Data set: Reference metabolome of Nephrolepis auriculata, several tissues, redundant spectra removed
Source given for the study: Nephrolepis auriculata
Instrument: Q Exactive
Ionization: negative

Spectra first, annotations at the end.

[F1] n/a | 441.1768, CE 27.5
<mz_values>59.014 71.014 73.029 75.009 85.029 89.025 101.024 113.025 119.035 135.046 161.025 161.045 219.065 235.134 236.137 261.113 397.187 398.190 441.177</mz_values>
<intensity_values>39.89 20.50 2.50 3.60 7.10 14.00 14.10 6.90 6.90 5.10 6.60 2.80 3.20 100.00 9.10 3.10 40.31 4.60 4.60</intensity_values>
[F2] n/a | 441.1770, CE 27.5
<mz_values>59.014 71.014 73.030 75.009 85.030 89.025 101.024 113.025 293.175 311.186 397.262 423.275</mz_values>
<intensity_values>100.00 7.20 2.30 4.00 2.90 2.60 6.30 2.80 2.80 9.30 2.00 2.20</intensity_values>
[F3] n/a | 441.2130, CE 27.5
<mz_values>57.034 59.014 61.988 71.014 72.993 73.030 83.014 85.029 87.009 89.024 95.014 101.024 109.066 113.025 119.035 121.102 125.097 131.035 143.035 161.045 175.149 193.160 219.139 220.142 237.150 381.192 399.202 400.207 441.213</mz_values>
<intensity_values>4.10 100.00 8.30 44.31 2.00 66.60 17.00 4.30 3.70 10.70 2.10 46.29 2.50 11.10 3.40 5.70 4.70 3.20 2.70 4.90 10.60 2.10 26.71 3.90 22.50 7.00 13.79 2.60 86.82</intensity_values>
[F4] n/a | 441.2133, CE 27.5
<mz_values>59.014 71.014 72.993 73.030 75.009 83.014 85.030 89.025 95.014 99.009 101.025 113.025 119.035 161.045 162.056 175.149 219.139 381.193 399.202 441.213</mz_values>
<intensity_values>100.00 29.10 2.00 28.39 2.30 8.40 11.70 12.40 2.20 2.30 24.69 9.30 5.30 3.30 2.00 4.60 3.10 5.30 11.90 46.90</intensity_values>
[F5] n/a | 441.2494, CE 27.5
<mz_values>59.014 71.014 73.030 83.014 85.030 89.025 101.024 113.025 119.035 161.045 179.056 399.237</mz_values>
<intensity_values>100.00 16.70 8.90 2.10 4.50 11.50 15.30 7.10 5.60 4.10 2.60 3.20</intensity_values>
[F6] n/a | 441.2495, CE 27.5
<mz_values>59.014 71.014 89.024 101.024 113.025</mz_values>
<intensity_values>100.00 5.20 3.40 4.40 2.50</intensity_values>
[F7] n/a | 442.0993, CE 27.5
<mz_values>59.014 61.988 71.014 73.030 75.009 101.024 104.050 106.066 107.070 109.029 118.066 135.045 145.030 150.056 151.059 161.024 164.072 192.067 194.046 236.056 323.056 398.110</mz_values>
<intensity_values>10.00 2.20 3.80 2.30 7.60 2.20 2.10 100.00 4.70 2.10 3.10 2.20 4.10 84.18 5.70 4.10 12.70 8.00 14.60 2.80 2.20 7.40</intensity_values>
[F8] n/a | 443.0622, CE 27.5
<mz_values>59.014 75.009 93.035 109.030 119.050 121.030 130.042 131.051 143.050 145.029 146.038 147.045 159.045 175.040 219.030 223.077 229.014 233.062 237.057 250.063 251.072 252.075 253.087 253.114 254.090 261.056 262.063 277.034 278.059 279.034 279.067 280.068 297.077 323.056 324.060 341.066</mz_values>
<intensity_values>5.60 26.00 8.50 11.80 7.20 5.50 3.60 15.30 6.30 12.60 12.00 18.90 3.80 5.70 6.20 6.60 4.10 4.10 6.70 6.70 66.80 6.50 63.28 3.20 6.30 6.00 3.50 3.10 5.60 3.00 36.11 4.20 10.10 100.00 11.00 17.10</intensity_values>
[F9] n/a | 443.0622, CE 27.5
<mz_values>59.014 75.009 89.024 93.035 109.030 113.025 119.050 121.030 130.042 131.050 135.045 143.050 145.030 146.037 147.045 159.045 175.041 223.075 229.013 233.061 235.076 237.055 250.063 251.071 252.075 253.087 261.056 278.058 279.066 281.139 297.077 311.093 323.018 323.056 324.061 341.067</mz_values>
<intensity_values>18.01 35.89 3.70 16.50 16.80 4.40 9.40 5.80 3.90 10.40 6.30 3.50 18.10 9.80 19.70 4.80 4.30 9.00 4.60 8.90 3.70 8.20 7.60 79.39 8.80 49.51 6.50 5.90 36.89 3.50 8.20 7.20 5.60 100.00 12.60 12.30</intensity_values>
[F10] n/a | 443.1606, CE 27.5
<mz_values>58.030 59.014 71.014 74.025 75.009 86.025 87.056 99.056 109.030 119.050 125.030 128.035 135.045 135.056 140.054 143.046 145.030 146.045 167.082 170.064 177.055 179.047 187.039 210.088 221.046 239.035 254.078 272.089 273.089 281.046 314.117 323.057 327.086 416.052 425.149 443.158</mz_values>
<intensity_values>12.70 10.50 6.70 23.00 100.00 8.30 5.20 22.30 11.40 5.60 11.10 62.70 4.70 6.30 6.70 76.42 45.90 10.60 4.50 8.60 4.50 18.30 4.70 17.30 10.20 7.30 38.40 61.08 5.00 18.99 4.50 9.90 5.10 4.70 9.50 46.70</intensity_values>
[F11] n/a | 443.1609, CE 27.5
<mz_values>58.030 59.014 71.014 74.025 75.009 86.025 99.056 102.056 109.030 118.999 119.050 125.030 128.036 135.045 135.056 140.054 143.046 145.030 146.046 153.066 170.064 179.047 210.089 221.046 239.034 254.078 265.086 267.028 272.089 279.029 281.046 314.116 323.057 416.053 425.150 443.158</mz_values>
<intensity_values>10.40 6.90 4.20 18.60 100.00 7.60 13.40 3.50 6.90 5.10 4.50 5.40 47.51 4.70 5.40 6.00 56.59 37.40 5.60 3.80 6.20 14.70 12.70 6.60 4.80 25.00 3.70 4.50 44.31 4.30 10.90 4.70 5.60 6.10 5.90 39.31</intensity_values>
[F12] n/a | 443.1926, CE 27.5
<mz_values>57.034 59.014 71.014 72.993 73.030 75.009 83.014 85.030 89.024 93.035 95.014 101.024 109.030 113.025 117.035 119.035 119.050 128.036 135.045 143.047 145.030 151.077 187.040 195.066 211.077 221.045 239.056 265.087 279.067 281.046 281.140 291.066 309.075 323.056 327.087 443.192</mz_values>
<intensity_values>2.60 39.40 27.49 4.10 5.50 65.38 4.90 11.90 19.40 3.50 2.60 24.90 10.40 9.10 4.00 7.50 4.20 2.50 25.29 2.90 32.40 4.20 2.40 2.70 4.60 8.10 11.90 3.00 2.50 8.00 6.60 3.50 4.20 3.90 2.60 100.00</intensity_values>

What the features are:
F1 (441.1768): Ion C21H29O10-, likely [M-H]- of C21H30O10; structure open. Confidence 0.99.
F2 (441.1770): The ion is C21H29O10-.
F3 (441.2130): Ion C22H33O9-, likely [M-H]- of C22H34O9; structure open. Confidence 0.96.
F4 (441.2133): Ion C22H33O9-, likely [M-H]- of C22H34O9; structure open. Confidence 0.98.
F5 (441.2494): The ion is C23H37O8-.
F6 (441.2495): The ion is C23H37O8-.
F7 (442.0993): Ion C18H20NO12-; neutral C18H21NO12, RDBE 9; structure open.
F8 (443.0622): Ion C21H15O11-, likely [M-H]- of C21H16O11; structure open.
F9 (443.0622): Main product ions: 323.056 C18H11O6-, 251.071 C16H11O3-, 75.009 C2H3O3-. Ion C21H15O11-, likely [M-H]- of C21H16O11; structure open. Confidence 1.00.
F10 (443.1606): Ion C18H27N4O7S-, likely [M-H]- of C18H28N4O7S; structure open. Class: Carboxylic acids and derivatives. Confidence 0.94.
F11 (443.1609): Fragments: 272.089 C10H14N3O6-, 143.046 C5H7N2O3-, 128.036 C5H6NO3-, 75.009 C2H3O3-. Ion C18H27N4O7S-, likely [M-H]- of C18H28N4O7S; structure open. Class: Carboxylic acids and derivatives. Confidence 0.93.
F12 (443.1926): Ion C21H31O10-, likely [M-H]- of C21H32O10; structure open. Confidence 0.99.
Possible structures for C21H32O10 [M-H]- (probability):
- dihydrophaseic acid 4-O-glucoside, CC(C=CC1(O)C2(C)COC1(C)CC(OC1OC(CO)C(O)C(O)C1O)C2)=CC(=O)O: 7%
- CC(COC1OC(CO)C(O)C(O)C1O)=C1CCC23COC(C2)C(O)(C(=O)O)CCC13: 3%
- none of these: 90%
